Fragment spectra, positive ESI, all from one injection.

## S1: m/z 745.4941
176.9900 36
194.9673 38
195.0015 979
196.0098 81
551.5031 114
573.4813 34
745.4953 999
Ion C38H75NaO10P+, likely [M+Na]+ of C38H75O10P; structure open. Class: Glycerophospholipids. Confidence 0.94. RT 8.4 min.
Annotated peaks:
745.4953 = C38H75NaO10P+ (precursor)
195.0015 = C3H9NaO6P+

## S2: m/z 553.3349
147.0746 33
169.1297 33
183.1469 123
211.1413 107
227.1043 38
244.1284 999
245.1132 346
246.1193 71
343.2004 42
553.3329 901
Ion C26H45N6O7+, likely [M+H]+ of C26H44N6O7; structure open. Confidence 0.93. RT 2.4 min.
Structure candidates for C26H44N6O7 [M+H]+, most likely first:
CC(C)CC(N)C(=O)N1CCCC1C(=O)NC(C(=O)N1CCCC1C(=O)NC(CCC(N)=O)C(=O)O)C(C)C (0.49)
CCC(C)C(N)C(=O)N1CCCC1C(=O)NC(C(=O)N1CCCC1C(=O)NC(CCC(N)=O)C(=O)O)C(C)C (in silico) (0.04)
not listed (0.47)
Annotated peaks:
553.3329 = C26H45N6O7+ (precursor)
244.1284 = C10H18N3O4+

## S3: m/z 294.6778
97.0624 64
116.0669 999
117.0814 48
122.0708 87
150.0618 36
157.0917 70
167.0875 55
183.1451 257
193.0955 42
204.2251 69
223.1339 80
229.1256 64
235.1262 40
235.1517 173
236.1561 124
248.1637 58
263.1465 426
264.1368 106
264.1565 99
No annotation. RT 2.9 min.

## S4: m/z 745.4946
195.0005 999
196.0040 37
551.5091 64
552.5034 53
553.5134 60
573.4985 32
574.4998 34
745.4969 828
Ion C38H75NaO10P+, likely [M+Na]+ of C38H75O10P; structure open. Class: Glycerophospholipids. Confidence 0.94. RT 7.8 min.

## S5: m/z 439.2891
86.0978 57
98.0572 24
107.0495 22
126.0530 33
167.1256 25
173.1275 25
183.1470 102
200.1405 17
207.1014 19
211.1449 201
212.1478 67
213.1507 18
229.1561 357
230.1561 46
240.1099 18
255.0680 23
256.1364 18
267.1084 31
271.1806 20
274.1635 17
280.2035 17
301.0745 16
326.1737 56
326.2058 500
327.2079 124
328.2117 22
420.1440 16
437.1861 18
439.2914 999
Ion C22H39N4O5+, likely [M+H]+ of C22H38N4O5; structure open. Class: Polypeptides. Confidence 0.95. RT 2.9 min.
Structure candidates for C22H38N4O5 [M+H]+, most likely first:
CC(C)CC(N)C(=O)N1CCCC1C(=O)N1CCCC1C(=O)NC(CC(C)C)C(=O)O (0.09)
CCC(C)C(N)C(=O)N1CCCC1C(=O)N1CCCC1C(=O)NC(CC(C)C)C(=O)O (in silico) (0.07)
CCC(C)C(NC(=O)C1CCCN1C(=O)C1CCCN1C(=O)C(N)CC(C)C)C(=O)O (in silico) (0.04)
CCC(C)C(N)C(=O)N1CCCC1C(=O)N1CCCC1C(=O)NC(C(=O)O)C(C)CC (in silico) (0.04)
not listed (0.76)
Annotated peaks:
439.2914 = C22H39N4O5+ (precursor)
326.2058 = C16H28N3O4+
267.1084 = C11H15N4O4+
211.1449 = C11H19N2O2+
183.1470 = C10H19N2O+
173.1275 = C8H17N2O2+
107.0495 = C7H7O+
86.0978 = C5H12N+

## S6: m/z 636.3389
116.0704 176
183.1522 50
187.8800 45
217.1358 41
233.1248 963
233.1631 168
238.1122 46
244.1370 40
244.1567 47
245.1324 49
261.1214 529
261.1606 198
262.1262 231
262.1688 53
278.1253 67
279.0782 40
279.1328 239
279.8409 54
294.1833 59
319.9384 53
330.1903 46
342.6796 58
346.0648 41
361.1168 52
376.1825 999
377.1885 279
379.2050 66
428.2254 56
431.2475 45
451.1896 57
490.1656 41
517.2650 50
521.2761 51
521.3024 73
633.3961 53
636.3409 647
Ion C34H46N5O7+, likely [M+H]+ of C34H45N5O7; structure open. Confidence 0.95. RT 3.1 min.
Structure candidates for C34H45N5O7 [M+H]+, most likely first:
CCC(C)C(NC(=O)C(N)Cc1ccccc1)C(=O)N1CCCC1C(=O)NC(Cc1ccc(O)cc1)C(=O)N1CCCC1C(=O)O (in silico) (0.12)
CC(C)CC(NC(=O)C(N)Cc1ccccc1)C(=O)N1CCCC1C(=O)NC(Cc1ccc(O)cc1)C(=O)N1CCCC1C(=O)O (in silico) (0.03)
not listed (0.85)
Annotated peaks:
636.3409 = C34H46N5O7+ (precursor)
521.3024 = C31H41N2O5+
521.2761 = C29H37N4O5+
451.1896 = C25H27N2O6+
428.2254 = C22H30N5O4+
379.2050 = C28H27O+
279.1328 = C14H19N2O4+
261.1214 = C14H17N2O3+
245.1324 = C19H17+
244.1567 = C13H18N5+
244.1370 = C9H18N5O3+
238.1122 = C6H16N5O5+
233.1631 = C14H21N2O+
233.1248 = C8H17N4O4+
116.0704 = C5H10NO2+

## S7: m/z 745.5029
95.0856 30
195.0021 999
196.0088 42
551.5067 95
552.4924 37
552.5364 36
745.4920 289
Ion C38H75NaO10P+, likely [M+Na]+ of C38H75O10P; structure open. Class: Glycerophospholipids. Confidence 0.96. RT 7.8 min.
Annotated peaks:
745.4920 = C38H75NaO10P+ (precursor)
551.5067 = C35H67O4+
195.0021 = C3H9NaO6P+

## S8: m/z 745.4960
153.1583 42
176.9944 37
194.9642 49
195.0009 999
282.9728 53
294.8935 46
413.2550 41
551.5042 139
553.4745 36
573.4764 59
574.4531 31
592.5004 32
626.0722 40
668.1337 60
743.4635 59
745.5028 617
Ion C38H75NaO10P+, likely [M+Na]+ of C38H75O10P; structure open. Class: Glycerophospholipids. Confidence 0.93. RT 7.3 min.
Annotated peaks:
745.5028 = C38H75NaO10P+ (precursor)
413.2550 = C22H37O7+
194.9642 = C2H5NaO7P+

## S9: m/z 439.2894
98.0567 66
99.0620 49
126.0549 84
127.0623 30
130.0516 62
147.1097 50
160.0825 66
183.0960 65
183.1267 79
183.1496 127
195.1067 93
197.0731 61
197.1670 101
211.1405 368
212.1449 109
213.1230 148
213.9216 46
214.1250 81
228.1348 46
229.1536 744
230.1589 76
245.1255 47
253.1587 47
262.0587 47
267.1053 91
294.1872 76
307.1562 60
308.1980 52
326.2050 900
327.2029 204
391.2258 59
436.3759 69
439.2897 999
Ion C22H39N4O5+, likely [M+H]+ of C22H38N4O5; structure open. Class: Polypeptides. Confidence 0.94. RT 2.8 min.
Structure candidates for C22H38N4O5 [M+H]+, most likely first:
CC(C)CC(N)C(=O)N1CCCC1C(=O)N1CCCC1C(=O)NC(CC(C)C)C(=O)O (0.09)
CCC(C)C(N)C(=O)N1CCCC1C(=O)N1CCCC1C(=O)NC(CC(C)C)C(=O)O (in silico) (0.07)
CCC(C)C(NC(=O)C1CCCN1C(=O)C1CCCN1C(=O)C(N)CC(C)C)C(=O)O (in silico) (0.04)
CCC(C)C(N)C(=O)N1CCCC1C(=O)N1CCCC1C(=O)NC(C(=O)O)C(C)CC (in silico) (0.04)
not listed (0.76)
Annotated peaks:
439.2897 = C22H39N4O5+ (precursor)
326.2050 = C16H28N3O4+
307.1562 = C17H23O5+
294.1872 = C20H24NO+
267.1053 = C11H15N4O4+
245.1255 = C9H17N4O4+
229.1536 = C11H21N2O3+
213.1230 = C10H17N2O3+
211.1405 = C6H19N4O4+
195.1067 = C5H15N4O4+
183.1496 = C10H19N2O+
183.0960 = C5H15N2O5+
126.0549 = C6H8NO2+

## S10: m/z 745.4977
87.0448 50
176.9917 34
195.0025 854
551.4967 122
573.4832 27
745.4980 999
Ion C38H75NaO10P+, likely [M+Na]+ of C38H75O10P; structure open. Class: Glycerophospholipids. Confidence 0.94. RT 8.9 min.
Annotated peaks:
745.4980 = C38H75NaO10P+ (precursor)
176.9917 = C3H7NaO5P+
87.0448 = C4H7O2+

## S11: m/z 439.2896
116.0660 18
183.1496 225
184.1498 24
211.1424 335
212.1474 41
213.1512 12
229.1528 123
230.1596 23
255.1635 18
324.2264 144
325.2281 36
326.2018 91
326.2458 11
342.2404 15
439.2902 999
Ion C22H39N4O5+, likely [M+H]+ of C22H38N4O5; structure open. Class: Polypeptides. Confidence 0.95. RT 2.9 min.
Structure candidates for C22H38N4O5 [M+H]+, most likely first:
CC(C)CC(N)C(=O)N1CCCC1C(=O)NC(CC(C)C)C(=O)N1CCCC1C(=O)O (in silico) (0.07)
CCC(C)C(N)C(=O)N1CCCC1C(=O)NC(CC(C)C)C(=O)N1CCCC1C(=O)O (in silico) (0.04)
CCC(C)C(NC(=O)C1CCCN1C(=O)C(N)CC(C)C)C(=O)N1CCCC1C(=O)O (in silico) (0.03)
not listed (0.86)
Annotated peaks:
439.2902 = C22H39N4O5+ (precursor)
324.2264 = C17H30N3O3+
255.1635 = C8H23N4O5+
229.1528 = C11H21N2O3+
211.1424 = C11H19N2O2+
183.1496 = C10H19N2O+

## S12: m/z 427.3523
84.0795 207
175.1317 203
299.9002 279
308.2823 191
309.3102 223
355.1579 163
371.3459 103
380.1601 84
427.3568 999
Unassigned. RT 6.4 min.

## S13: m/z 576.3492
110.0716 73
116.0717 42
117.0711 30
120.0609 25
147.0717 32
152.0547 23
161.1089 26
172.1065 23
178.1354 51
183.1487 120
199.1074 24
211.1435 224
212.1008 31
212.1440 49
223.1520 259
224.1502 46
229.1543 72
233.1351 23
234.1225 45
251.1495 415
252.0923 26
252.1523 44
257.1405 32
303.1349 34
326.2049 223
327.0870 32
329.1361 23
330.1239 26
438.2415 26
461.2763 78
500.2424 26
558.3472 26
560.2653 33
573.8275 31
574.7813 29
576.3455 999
Ion C28H46N7O6+, likely [M+H]+ of C28H45N7O6; structure open. Class: Polypeptides. Confidence 0.94. RT 2.7 min.
Structure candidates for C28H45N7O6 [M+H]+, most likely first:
CC(C)CC(NC(=O)C1CCCN1C(=O)C(CC(C)C)NC(=O)C(N)Cc1cnc[nH]1)C(=O)N1CCCC1C(=O)O (0.30)
CCC(C)C(NC(=O)C1CCCN1C(=O)C(NC(=O)C(N)Cc1cnc[nH]1)C(C)CC)C(=O)N1CCCC1C(=O)O (in silico) (0.04)
CCC(C)C(NC(=O)C(N)Cc1cnc[nH]1)C(=O)N1CCCC1C(=O)NC(CC(C)C)C(=O)N1CCCC1C(=O)O (in silico) (0.03)
not listed (0.63)
Annotated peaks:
461.2763 = C24H37N4O5+
257.1405 = C14H17N4O+
252.0923 = C6H14N5O6+
234.1225 = C12H16N3O2+
229.1543 = C11H21N2O3+
211.1435 = C11H19N2O2+
199.1074 = C9H15N2O3+
183.1487 = C10H19N2O+
172.1065 = C7H14N3O2+
117.0711 = C9H9+
116.0717 = C5H10NO2+
110.0716 = C5H8N3+

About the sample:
Species: Staphylococcus aureus
Instrument: maXis
Material: bacterial isolate extract
Clinical group: atopic dermatitis
Extract: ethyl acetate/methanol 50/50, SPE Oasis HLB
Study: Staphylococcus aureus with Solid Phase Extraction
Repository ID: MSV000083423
